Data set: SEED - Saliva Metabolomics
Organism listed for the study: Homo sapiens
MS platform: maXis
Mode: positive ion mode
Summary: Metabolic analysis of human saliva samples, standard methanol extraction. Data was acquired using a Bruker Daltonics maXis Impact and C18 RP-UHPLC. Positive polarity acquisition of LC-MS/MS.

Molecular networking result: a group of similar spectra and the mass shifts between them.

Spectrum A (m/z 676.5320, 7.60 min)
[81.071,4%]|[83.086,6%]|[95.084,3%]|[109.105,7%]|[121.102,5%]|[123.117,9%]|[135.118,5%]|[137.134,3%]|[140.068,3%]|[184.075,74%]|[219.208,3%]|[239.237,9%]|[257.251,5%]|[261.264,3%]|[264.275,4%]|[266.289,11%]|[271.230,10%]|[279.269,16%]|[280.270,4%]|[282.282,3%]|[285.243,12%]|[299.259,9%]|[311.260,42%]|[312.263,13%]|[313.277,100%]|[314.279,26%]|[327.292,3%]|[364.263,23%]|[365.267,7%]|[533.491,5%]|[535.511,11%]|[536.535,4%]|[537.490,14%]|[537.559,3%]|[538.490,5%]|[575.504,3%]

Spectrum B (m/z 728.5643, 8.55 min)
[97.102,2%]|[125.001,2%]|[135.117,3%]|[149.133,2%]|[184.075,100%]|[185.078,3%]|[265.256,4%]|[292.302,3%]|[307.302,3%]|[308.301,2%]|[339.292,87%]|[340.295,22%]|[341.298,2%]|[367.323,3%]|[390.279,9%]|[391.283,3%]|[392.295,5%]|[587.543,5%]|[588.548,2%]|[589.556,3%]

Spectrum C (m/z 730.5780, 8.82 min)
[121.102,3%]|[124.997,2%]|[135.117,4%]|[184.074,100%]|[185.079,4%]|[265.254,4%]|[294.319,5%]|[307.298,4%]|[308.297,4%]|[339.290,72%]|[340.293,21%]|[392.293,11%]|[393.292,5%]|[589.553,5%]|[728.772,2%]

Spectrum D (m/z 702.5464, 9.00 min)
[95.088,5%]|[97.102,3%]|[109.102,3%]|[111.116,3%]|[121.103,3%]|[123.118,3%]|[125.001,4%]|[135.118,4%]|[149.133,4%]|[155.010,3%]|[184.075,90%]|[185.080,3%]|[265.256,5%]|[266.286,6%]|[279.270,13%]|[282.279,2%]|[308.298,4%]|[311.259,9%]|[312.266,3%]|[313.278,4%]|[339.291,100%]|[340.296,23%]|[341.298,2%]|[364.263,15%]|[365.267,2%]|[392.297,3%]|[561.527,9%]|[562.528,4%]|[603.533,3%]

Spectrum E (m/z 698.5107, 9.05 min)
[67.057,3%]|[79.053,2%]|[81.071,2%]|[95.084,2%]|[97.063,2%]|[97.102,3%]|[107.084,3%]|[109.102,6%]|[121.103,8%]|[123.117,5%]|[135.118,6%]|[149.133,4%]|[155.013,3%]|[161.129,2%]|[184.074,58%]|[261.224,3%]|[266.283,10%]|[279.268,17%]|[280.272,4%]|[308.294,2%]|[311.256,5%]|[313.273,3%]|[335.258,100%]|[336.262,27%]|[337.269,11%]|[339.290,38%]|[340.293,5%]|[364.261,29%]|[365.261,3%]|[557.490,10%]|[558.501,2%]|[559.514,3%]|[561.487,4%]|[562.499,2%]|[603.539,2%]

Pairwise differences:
C = B +H2 (2.014)
B = D +C2H2 (26.018)
D = E +H4 (4.036)
D = A +C2H2 (26.014)

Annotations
B: Peaks explained: 587.543 C39H71O3+, 265.256 C18H33O+. Lipid PE O-36:3 (C41H78NO7P, [M+H]+); chains and positions are not fixed.
C: Assigned ions: 339.290 C21H39O3+, 294.319 C20H40N+, 184.074 C5H15NO4P+. Ion formula C41H81NO7P+; adduct and structure open.
D: Ion formula C39H77NO7P+; adduct and structure open.
E: Ion formula C39H73NO7P+; adduct and structure open. Likely class: Glycerophospholipids.
A: Assigned ions: 313.277 C19H37O3+, 311.260 C19H35O3+. Ion formula C37H75NO7P+; adduct and structure open.
